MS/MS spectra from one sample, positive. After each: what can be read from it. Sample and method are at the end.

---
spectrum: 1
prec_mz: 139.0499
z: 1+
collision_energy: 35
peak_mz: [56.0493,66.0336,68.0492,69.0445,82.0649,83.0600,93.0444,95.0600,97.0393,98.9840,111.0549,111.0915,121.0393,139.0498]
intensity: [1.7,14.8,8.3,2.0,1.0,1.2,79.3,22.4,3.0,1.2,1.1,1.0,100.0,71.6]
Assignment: Putatively Urocanic acid (C6H6N2O2, [M+H]+): O=C(O)C=Cc1cnc[nH]1. (Organoheterocyclic compounds > Azoles). It comes off at 3.6 min.
Peak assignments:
139.0498 C6H7N2O2+ (precursor)
121.0393 C6H5N2O+ loss of H2O
97.0393 C4H5N2O+ loss of C2H2O
95.0600 C5H7N2+ loss of CO2
93.0444 C5H5N2+ loss of CH2O2
69.0445 C3H5N2+ loss of C3H2O2
68.0492 C4H6N+ loss of C2HNO2
66.0336 C4H4N+ loss of C2H3NO2

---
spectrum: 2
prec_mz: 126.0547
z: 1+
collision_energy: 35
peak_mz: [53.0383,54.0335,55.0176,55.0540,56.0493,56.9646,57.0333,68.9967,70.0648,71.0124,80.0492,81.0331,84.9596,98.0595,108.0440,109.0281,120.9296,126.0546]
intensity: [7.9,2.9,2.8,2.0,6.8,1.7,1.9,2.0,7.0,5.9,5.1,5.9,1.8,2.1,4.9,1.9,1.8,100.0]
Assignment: Composition C6H8NO2+; not identified further. (p = 1.00). It comes off at 3.6 min.
Peak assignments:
126.0546 C6H8NO2+ (precursor)
109.0281 C6H5O2+ loss of NH3
108.0440 C6H6NO+ loss of H2O
98.0595 C5H8NO+ loss of CO
81.0331 C5H5O+ loss of CH3NO
80.0492 C5H6N+ loss of CH2O2
71.0124 C3H3O2+ loss of C3H5N
70.0648 C4H8N+ loss of C2O2
68.9967 C3HO2+ loss of C3H7N
57.0333 C3H5O+ loss of C3H3NO
56.0493 C3H6N+ loss of C3H2O2
55.0540 C4H7+ loss of C2HNO2
55.0176 C3H3O+ loss of C3H5NO
54.0335 C3H4N+ loss of C3H4O2
53.0383 C4H5+ loss of C2H3NO2

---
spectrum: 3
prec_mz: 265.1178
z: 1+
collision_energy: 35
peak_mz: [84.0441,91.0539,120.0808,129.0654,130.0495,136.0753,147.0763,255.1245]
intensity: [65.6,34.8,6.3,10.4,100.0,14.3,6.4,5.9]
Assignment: Neutral formula C13H16N2O4 ([M+H]+); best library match Phenylacetylglutamine, SMILES N=C(O)CCC(N=C(O)Cc1ccccc1)C(=O)O. Class: Organic acids and derivatives / Carboxylic acids and derivatives. It comes off at 3.6 min.
Peak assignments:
147.0763 C5H11N2O3+ loss of C8H6O
136.0753 C8H10NO+ (piece *N=C(O)Cc1ccccc1)
130.0495 C5H8NO3+ (piece *C(CCC(=N)O)C(=O)O)
129.0654 C5H9N2O2+ loss of C8H8O2
91.0539 C7H7+ benzyl/tropylium
84.0441 C4H6NO+ loss of C9H11NO3

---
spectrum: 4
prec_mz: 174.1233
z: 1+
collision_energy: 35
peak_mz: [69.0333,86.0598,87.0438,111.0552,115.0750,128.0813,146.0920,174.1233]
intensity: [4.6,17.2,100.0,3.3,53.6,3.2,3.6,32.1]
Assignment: Ion C7H16N3O2+, likely [M+H]+ of C7H15N3O2; structure open. Likely class: Carboxylic acids and derivatives. (p = 0.99). It comes off at 3.6 min.
Possible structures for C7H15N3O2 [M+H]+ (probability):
ethyl 4-(diaminomethylideneamino)butanoate, CCOC(=O)CCCNC(=N)N (in silico) 17%
none of these 83%
Peak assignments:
174.1233 C7H16N3O2+ (precursor)
115.0750 C6H11O2+ loss of CH5N3
87.0438 C4H7O2+ loss of C3H9N3
86.0598 C4H8NO+ loss of C3H8N2O
69.0333 C4H5O+ loss of C3H11N3O

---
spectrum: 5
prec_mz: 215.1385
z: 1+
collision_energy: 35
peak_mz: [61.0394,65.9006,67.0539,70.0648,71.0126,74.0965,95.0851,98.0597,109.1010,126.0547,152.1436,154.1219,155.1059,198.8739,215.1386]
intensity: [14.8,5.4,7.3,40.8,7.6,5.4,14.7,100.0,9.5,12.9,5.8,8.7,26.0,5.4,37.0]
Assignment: Ion C10H19N2O3+, likely [M+H]+ of C10H18N2O3; structure open. (p = 0.96). It comes off at 3.6 min.
Possible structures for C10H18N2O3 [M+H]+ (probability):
Dethiobiotin, CC1NC(=O)NC1CCCCCC(=O)O 35%
COC(=O)CC1NC(=O)NC1CC(C)C 5%
CCCCCCC(=O)CC(=O)NC(N)=O (in silico) 4%
none of these 56%
Peak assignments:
215.1386 C10H19N2O3+ (precursor)
155.1059 C9H15O2+ loss of CH4N2O
154.1219 C9H16NO+ loss of CH3NO2
126.0547 C6H8NO2+ loss of C4H11NO
109.1010 C8H13+ loss of C2H6N2O3
98.0597 C5H8NO+ loss of C5H11NO2
95.0851 C7H11+ loss of C3H8N2O3
74.0965 C4H12N+ loss of C6H7NO3
71.0126 C3H3O2+ loss of C7H16N2O
70.0648 C4H8N+ loss of C6H11NO3
67.0539 C5H7+ loss of C5H12N2O3

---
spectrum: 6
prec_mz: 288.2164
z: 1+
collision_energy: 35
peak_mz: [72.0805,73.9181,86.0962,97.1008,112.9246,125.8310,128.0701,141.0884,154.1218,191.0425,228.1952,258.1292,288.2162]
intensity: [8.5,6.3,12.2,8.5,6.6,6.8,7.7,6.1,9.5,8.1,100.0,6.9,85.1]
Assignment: Composition C15H30NO4+; not identified further. (p = 0.96). It comes off at 3.6 min.
Peak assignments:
288.2162 C15H30NO4+ (precursor)
228.1952 C13H26NO2+ loss of C2H4O2
154.1218 C9H16NO+ loss of C6H14O3
128.0701 C6H10NO2+ loss of C9H20O2
97.1008 C7H13+ loss of C8H17NO4
86.0962 C5H12N+
72.0805 C4H10N+

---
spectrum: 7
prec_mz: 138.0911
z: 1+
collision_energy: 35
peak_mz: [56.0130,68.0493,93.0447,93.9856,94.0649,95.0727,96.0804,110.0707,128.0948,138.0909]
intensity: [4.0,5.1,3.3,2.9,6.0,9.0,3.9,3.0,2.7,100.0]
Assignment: Composition C8H12NO+; not identified further. (p = 0.99). It comes off at 3.6 min.
Possible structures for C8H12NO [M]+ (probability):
5-methoxy-1,2-dimethylpyridin-1-ium, COc1ccc(C)[n+](C)c1 12%
none of these 88%
Peak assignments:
138.0909 C8H12NO+ (precursor)
96.0804 C6H10N+ loss of C2H2O
94.0649 C6H8N+ loss of C2H4O
68.0493 C4H6N+ loss of C4H6O
56.0130 C2H2NO+ loss of C6H10

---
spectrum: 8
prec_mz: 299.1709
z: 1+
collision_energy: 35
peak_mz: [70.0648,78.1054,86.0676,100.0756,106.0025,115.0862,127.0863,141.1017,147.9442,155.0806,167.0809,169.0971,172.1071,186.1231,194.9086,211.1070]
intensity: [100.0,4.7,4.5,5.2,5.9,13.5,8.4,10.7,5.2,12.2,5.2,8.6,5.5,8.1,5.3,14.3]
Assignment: Ion C13H23N4O4+, likely [M+H]+ of C13H22N4O4; structure open. (p = 0.92). It comes off at 3.6 min.
Possible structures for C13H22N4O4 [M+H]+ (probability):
CC(C)C(NC=O)C(=O)NCC(=O)N1CCCC1C(N)=O (in silico) 13%
none of these 87%
Peak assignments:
211.1070 C10H15N2O3+ loss of C3H8N2O
186.1231 C8H16N3O2+ loss of C5H7NO2
172.1071 C7H14N3O2+ loss of C6H9NO2
169.0971 C8H13N2O2+ loss of C5H10N2O2
167.0809 C8H11N2O2+ loss of C5H12N2O2
155.0806 C7H11N2O2+ loss of C6H12N2O2
141.1017 C7H13N2O+ loss of C6H10N2O3
127.0863 C6H11N2O+ loss of C7H12N2O3
115.0862 C5H11N2O+ loss of C8H12N2O3
106.0025 C4N3O+ loss of C9H23NO3
100.0756 C5H10NO+ loss of C8H13N3O3
70.0648 C4H8N+

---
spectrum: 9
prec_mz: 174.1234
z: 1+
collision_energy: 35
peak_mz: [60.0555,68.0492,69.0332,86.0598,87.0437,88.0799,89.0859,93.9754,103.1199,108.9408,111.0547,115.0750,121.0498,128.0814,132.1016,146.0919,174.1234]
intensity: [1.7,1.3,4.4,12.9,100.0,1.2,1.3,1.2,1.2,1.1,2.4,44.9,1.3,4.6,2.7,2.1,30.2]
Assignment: Ion C7H16N3O2+, likely [M+H]+ of C7H15N3O2; structure open. Likely class: Carboxylic acids and derivatives. (p = 0.98). It comes off at 3.6 min.
Possible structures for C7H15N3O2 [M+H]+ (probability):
ethyl 4-(diaminomethylideneamino)butanoate, CCOC(=O)CCCNC(=N)N (in silico) 17%
none of these 83%
Peak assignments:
174.1234 C7H16N3O2+ (precursor)
128.0814 C5H10N3O+ loss of C2H6O
115.0750 C6H11O2+ loss of CH5N3
87.0437 C4H7O2+ loss of C3H9N3
86.0598 C4H8NO+ loss of C3H8N2O
69.0332 C4H5O+ loss of C3H11N3O

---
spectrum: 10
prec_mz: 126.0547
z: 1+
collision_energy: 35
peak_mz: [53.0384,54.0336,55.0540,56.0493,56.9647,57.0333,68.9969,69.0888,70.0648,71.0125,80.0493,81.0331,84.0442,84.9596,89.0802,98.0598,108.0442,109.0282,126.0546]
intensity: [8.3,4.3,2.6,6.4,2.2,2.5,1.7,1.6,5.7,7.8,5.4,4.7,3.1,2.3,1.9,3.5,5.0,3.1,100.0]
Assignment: Composition C6H8NO2+; not identified further. (p = 1.00). It comes off at 3.6 min.
Peak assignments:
126.0546 C6H8NO2+ (precursor)
109.0282 C6H5O2+ loss of NH3
108.0442 C6H6NO+ loss of H2O
98.0598 C5H8NO+ loss of CO
84.0442 C4H6NO+ loss of C2H2O
81.0331 C5H5O+ loss of CH3NO
80.0493 C5H6N+ loss of CH2O2
71.0125 C3H3O2+ loss of C3H5N
70.0648 C4H8N+ loss of C2O2
68.9969 C3HO2+ loss of C3H7N
57.0333 C3H5O+ loss of C3H3NO
56.0493 C3H6N+ loss of C3H2O2
55.0540 C4H7+ loss of C2HNO2
54.0336 C3H4N+ loss of C3H4O2
53.0384 C4H5+ loss of C2H3NO2

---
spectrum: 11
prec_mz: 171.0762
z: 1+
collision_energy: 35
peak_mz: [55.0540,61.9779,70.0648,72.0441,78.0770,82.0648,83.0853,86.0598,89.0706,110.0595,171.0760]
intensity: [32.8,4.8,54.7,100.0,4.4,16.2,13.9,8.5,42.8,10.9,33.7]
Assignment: Composition C7H11N2O3+; not identified further. (p = 0.99). It comes off at 3.6 min.
Peak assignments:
171.0760 C7H11N2O3+ (precursor)
110.0595 C6H8NO+ loss of CH3NO2
89.0706 C3H9N2O+ loss of C4H2O2
86.0598 C4H8NO+ loss of C3H3NO2
83.0853 C6H11+ loss of CN2O3
82.0648 C5H8N+ loss of C2H3NO3
72.0441 C3H6NO+ loss of C4H5NO2
70.0648 C4H8N+ loss of C3H3NO3
55.0540 C4H7+ loss of C3H4N2O3

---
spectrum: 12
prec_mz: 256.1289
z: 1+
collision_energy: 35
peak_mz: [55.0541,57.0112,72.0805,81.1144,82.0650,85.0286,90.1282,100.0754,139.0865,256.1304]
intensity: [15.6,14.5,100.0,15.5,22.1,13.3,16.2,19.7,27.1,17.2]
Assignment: Composition C11H18N3O4+; not identified further. Likely class: Carboxylic acids and derivatives. (p = 0.99). It comes off at 3.6 min.
Peak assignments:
256.1304 C11H18N3O4+ (precursor)
139.0865 C7H11N2O+ loss of C4H7NO3
100.0754 C5H10NO+ loss of C6H8N2O3
85.0286 C4H5O2+ loss of C7H13N3O2
82.0650 C5H8N+ loss of C6H10N2O4
72.0805 C4H10N+ loss of C7H8N2O4
55.0541 C4H7+

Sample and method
Mass spectrometer: Obitrap ID-X Tribrid
Run type: pooled QC
Method: HILIC, positive ESI, metabolomics
Sample metadata: material: Bone
Study: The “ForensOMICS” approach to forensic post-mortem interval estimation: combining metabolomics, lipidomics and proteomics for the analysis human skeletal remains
